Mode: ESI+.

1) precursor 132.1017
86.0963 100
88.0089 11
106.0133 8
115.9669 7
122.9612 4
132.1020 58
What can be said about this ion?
Ion C6H14NO2+, likely [M+H]+ of C6H13NO2; structure open. Class: Carboxylic acids and derivatives. Confidence 0.97. RT 5.6 min.
Fragment ions: 86.0963 = C5H12N+ loss of CH2O2; 132.1020 = C6H14NO2+ precursor
Structure candidates for C6H13NO2 [M+H]+, most likely first: Isoleucine, CCC(C)C(N)C(=O)O: 0.27; Leucine, CC(C)CC(N)C(=O)O: 0.04; other: 0.69

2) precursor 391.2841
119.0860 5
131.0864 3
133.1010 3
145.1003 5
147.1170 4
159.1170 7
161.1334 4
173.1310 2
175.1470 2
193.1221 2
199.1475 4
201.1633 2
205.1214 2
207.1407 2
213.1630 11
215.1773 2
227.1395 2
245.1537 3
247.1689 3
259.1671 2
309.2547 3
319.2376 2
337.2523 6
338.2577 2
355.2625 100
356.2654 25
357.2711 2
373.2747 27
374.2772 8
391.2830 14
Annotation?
Ion formula C24H39O4+; adduct and structure open. Class: Steroids and steroid derivatives. Confidence 1.00. RT 5.7 min.
Fragment ions: 119.0860 = C9H11+; 145.1003 = C11H13+; 147.1170 = C11H15+; 159.1170 = C12H15+; 161.1334 = C12H17+; 337.2523 = C24H33O+ loss of 3 H2O; 355.2625 = C24H35O2+ loss of 2 H2O; 373.2747 = C24H37O3+ loss of H2O; 391.2830 = C24H39O4+ precursor

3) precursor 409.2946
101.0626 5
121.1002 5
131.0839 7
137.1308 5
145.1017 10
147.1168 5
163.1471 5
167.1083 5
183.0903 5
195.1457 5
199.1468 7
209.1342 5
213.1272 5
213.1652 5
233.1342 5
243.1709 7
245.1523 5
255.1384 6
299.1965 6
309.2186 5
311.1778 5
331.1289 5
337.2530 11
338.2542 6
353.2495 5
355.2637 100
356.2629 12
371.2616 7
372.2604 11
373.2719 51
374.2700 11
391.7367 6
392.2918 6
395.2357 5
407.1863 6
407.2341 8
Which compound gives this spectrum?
Ion formula C24H41O5+; adduct and structure open. Confidence 1.00. RT 5.8 min.
Fragment ions: 145.1017 = C11H13+; 147.1168 = C11H15+; 213.1272 = C15H17O+; 337.2530 = C24H33O+ loss of H8O4; 355.2637 = C24H35O2+ loss of 3 H2O
Structure candidates for C24H40O5 [M+H]+, most likely first: Muricholic acid, CC(CCC(=O)O)C1CCC2C3C(O)C(O)C4CC(O)CCC4(C)C3CCC12C: 0.18; cholic acid, CC(CCC(=O)O)C1CCC2C3C(O)CC4CC(O)CCC4(C)C3CC(O)C12C: 0.05; 1beta,3alpha,7alpha-Trihydroxy-5beta-cholan-24-oic Acid, CC(CCC(=O)O)C1CCC2C3C(O)CC4CC(O)CC(O)C4(C)C3CCC12C: 0.03; other: 0.74

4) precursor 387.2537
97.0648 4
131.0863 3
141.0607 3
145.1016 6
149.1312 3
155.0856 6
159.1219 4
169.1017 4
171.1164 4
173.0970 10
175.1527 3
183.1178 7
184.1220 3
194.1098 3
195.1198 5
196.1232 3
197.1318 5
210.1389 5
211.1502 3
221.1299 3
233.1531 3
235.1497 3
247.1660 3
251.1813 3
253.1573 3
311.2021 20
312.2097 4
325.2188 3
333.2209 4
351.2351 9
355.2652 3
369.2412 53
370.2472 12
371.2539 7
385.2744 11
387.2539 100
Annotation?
Ion formula C24H35O4+; adduct and structure open. Confidence 1.00. RT 5.8 min.
Fragment ions: 97.0648 = C6H9O+; 131.0863 = C10H11+; 145.1016 = C11H13+; 155.0856 = C12H11+; 169.1017 = C13H13+; 171.1164 = C13H15+; 173.0970 = C12H13O+; 183.1178 = C14H15+; 197.1318 = C15H17+; 233.1531 = C15H21O2+; 311.2021 = C21H27O2+ loss of C3H8O2; 333.2209 = C24H29O+ loss of 3 H2O; 369.2412 = C24H33O3+ loss of H2O; 387.2539 = C24H35O4+ precursor

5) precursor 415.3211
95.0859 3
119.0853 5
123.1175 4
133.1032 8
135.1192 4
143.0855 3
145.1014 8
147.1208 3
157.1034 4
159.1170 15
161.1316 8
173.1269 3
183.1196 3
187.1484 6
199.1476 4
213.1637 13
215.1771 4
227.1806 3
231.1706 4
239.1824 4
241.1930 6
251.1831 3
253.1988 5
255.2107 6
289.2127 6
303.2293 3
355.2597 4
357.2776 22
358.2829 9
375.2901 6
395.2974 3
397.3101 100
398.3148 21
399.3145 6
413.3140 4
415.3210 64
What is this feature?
Ion formula C27H43O3+; adduct and structure open. Confidence 1.00. RT 5.9 min.
Fragment ions: 119.0853 = C9H11+; 123.1175 = C9H15+; 145.1014 = C11H13+; 159.1170 = C12H15+; 187.1484 = C14H19+; 213.1637 = C16H21+; 255.2107 = C19H27+; 357.2776 = C24H37O2+ loss of C3H6O; 375.2901 = C24H39O3+ loss of C3H4; 397.3101 = C27H41O2+ loss of H2O

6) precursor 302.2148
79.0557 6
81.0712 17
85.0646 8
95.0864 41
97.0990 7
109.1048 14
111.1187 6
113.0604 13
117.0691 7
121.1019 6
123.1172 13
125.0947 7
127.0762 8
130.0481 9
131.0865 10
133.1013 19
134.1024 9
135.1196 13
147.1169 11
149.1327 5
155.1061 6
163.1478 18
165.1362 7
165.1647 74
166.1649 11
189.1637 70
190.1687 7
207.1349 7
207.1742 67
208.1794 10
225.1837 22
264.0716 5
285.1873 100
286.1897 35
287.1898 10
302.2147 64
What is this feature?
Ion formula C16H32NO2S+; adduct and structure open. Confidence 0.97. RT 5.9 min.
Fragment ions: 85.0646 = C5H9O+; 95.0864 = C7H11+; 113.0604 = C6H9O2+; 117.0691 = C9H9+; 121.1019 = C9H13+; 123.1172 = C9H15+; 127.0762 = C7H11O2+; 131.0865 = C10H11+; 133.1013 = C10H13+; 147.1169 = C11H15+; 149.1327 = C11H17+; 155.1061 = C9H15O2+; 163.1478 = C12H19+; 165.1647 = C12H21+; 189.1637 = C14H21+; 207.1742 = C14H23O+ loss of C2H9NOS; 285.1873 = C16H29O2S+ loss of NH3; 302.2147 = C16H32NO2S+ precursor

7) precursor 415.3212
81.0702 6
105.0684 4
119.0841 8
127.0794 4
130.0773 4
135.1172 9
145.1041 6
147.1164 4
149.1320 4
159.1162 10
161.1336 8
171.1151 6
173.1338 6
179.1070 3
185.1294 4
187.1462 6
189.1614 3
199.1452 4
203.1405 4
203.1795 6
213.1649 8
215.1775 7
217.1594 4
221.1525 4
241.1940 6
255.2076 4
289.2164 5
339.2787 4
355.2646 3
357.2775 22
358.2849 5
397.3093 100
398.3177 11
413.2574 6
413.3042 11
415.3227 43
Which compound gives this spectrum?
Ion formula C27H43O3+; adduct and structure open. Confidence 1.00. RT 5.9 min.
Fragment ions: 81.0702 = C6H9+; 135.1172 = C10H15+; 159.1162 = C12H15+; 161.1336 = C12H17+; 203.1795 = C15H23+; 213.1649 = C16H21+; 289.2164 = C19H29O2+; 397.3093 = C27H41O2+ loss of H2O; 398.3177 = C27H42O2+•; 415.3227 = C27H43O3+ precursor

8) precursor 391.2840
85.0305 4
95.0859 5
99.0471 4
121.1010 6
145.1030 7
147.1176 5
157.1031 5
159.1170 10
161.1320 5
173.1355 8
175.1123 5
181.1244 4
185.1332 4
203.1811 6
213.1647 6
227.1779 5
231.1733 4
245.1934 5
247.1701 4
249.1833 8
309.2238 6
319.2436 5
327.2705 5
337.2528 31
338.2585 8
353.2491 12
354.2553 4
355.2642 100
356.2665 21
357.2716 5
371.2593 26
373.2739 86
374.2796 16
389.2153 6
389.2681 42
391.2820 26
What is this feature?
Ion formula C24H39O4+; adduct and structure open. Class: Steroids and steroid derivatives. Confidence 1.00. RT 6.2 min.
Fragment ions: 95.0859 = C7H11+; 121.1010 = C9H13+; 147.1176 = C11H15+; 159.1170 = C12H15+; 161.1320 = C12H17+; 175.1123 = C12H15O+; 185.1332 = C14H17+; 213.1647 = C16H21+; 247.1701 = C16H23O2+; 319.2436 = C24H31+ loss of H8O4; 337.2528 = C24H33O+ loss of 3 H2O; 355.2642 = C24H35O2+ loss of 2 H2O; 373.2739 = C24H37O3+ loss of H2O; 391.2820 = C24H39O4+ precursor

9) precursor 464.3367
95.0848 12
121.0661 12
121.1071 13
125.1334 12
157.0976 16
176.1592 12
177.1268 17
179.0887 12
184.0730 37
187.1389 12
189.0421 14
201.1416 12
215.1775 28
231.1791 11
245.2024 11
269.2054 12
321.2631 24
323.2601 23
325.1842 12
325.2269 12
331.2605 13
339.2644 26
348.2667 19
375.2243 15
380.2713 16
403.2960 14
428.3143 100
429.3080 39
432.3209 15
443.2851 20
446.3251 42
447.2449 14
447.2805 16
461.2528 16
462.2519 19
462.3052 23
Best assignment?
Unknown. RT 6.2 min.

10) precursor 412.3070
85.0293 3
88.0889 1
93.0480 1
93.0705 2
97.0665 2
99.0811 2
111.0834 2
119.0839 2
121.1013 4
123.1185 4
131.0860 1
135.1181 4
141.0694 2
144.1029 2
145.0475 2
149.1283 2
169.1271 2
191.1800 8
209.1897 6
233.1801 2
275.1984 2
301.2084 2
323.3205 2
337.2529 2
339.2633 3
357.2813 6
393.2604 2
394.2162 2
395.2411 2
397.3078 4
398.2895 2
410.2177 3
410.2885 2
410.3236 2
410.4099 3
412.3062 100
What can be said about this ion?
CAR 16:2;O, C23H41NO5, [M+H]+; acylcarnitine by its class-specific fragments. RT 6.4 min.
Fragment ions: 85.0293 = C4H5O2+; 93.0705 = C7H9+; 99.0811 = C6H11O+; 121.1013 = C9H13+; 131.0860 = C10H11+; 141.0694 = C11H9+; 144.1029 = C7H14NO2+; 191.1800 = C14H23+; 209.1897 = C14H25O+; 398.2895 = C22H40NO5+ loss of CH2; 412.3062 = C23H42NO5+ precursor

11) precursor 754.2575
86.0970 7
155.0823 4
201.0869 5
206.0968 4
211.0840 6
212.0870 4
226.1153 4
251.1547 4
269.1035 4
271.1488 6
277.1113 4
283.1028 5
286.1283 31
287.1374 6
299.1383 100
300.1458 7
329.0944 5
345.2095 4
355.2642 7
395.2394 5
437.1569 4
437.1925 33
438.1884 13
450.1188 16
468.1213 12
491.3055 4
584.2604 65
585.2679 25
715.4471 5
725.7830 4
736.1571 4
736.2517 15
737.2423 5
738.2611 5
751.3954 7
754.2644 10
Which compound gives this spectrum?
No confident match or formula. RT 6.5 min.

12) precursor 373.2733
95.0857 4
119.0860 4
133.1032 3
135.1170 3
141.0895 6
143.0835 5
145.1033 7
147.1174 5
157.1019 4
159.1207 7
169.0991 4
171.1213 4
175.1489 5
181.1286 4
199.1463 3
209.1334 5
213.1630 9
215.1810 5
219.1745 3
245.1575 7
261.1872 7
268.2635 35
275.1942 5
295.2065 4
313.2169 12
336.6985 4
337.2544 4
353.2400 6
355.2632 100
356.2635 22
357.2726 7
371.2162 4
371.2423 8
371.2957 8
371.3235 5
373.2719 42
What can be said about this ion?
Ion formula C24H37O3+; adduct and structure open. Confidence 1.00. RT 6.6 min.
Fragment ions: 147.1174 = C11H15+; 175.1489 = C13H19+; 213.1630 = C16H21+; 295.2065 = C21H27O+ loss of C3H10O2; 313.2169 = C21H29O2+ loss of C3H8O; 337.2544 = C24H33O+ loss of 2 H2O; 355.2632 = C24H35O2+ loss of H2O; 373.2719 = C24H37O3+ precursor

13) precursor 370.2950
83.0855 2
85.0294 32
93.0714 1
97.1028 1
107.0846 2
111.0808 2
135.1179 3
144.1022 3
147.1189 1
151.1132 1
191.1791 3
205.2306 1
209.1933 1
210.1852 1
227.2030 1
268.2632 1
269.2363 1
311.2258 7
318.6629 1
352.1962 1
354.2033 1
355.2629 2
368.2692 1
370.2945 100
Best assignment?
Ion formula C21H40NO4+; adduct and structure open. Confidence 0.97. RT 6.6 min.
Fragment ions: 83.0855 = C6H11+; 85.0294 = C4H5O2+; 111.0808 = C7H11O+; 135.1179 = C10H15+; 144.1022 = C7H14NO2+; 191.1791 = C14H23+; 370.2945 = C21H40NO4+ precursor

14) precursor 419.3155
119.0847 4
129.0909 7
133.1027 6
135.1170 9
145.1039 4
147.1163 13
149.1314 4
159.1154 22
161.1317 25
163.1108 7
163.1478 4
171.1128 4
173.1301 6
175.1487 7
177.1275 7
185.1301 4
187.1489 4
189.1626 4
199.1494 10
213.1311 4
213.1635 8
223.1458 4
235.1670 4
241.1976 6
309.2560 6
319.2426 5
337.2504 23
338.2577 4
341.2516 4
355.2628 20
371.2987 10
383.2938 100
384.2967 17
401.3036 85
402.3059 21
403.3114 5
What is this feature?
Ion C26H43O4+, likely [M+H]+ of C26H42O4; structure open. Confidence 0.91. RT 6.6 min.
Fragment ions: 119.0847 = C9H11+; 129.0909 = C7H13O2+; 135.1170 = C10H15+; 147.1163 = C11H15+; 161.1317 = C12H17+; 175.1487 = C13H19+; 177.1275 = C12H17O+; 187.1489 = C14H19+; 213.1635 = C16H21+; 319.2426 = C24H31+; 355.2628 = C24H35O2+ loss of C2H8O2; 383.2938 = C26H39O2+ loss of 2 H2O; 401.3036 = C26H41O3+ loss of H2O

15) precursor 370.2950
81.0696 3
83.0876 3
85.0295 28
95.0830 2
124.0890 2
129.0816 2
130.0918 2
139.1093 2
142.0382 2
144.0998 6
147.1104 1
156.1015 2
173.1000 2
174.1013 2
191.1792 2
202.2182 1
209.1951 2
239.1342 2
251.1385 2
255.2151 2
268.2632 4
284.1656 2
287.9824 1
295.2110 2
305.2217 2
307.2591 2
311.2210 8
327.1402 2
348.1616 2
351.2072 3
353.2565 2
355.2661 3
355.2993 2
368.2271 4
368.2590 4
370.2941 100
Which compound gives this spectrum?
Ion formula C21H40NO4+; adduct and structure open. Confidence 0.97. RT 6.6 min.
Fragment ions: 81.0696 = C6H9+; 85.0295 = C4H5O2+; 156.1015 = C8H14NO2+; 191.1792 = C14H23+; 268.2632 = C17H34NO+; 311.2210 = C18H31O4+ loss of C3H9N; 370.2941 = C21H40NO4+ precursor

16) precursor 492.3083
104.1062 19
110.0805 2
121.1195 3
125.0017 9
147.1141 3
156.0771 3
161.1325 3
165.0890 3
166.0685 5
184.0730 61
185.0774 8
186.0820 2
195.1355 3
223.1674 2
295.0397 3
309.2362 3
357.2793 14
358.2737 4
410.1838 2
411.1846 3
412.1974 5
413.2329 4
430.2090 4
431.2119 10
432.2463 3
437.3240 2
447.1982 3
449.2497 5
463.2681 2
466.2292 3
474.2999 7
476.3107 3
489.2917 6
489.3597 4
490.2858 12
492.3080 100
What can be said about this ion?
Lipid: LPC 16:2 (C24H46NO7P, [M+H]+). RT 6.8 min.
Fragment ions: 104.1062 = C5H14NO+; 161.1325 = C12H17+; 184.0730 = C5H15NO4P+; 358.2737 = C23H36NO2+; 474.2999 = C24H45NO6P+ loss of H2O; 492.3080 = C24H47NO7P+ precursor

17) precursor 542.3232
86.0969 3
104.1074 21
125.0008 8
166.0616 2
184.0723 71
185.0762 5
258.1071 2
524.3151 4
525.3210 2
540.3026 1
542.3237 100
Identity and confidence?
Lipid: LPC 20:5 (C28H48NO7P, [M+H]+). Double-bond position and branching are not determined. RT 6.9 min.
Fragment ions: 104.1074 = C5H14NO+; 125.0008 = C2H6O4P+; 184.0723 = C9H12O4+•; 524.3151 = C28H47NO6P+ loss of H2O; 542.3237 = C28H49NO7P+ precursor

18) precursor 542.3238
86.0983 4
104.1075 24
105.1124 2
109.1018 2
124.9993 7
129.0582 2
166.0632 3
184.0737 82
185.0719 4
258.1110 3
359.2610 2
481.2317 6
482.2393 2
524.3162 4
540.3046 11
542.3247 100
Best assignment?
Level 3: LPC 20:5 | C28H48NO7P | [M+H]+. RT 6.9 min.
Fragment ions: 104.1075 = C5H14NO+; 124.9993 = C2H6O4P+; 184.0737 = C5H15NO4P+; 524.3162 = C28H47NO6P+ loss of H2O; 542.3247 = C28H49NO7P+ precursor

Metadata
Organism or sample type: Mus musculus
Mass spectrometer: maXis
Preparation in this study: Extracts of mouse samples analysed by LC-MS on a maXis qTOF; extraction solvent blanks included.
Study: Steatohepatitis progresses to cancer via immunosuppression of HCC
Tags: HCC, NAFLD, NASH
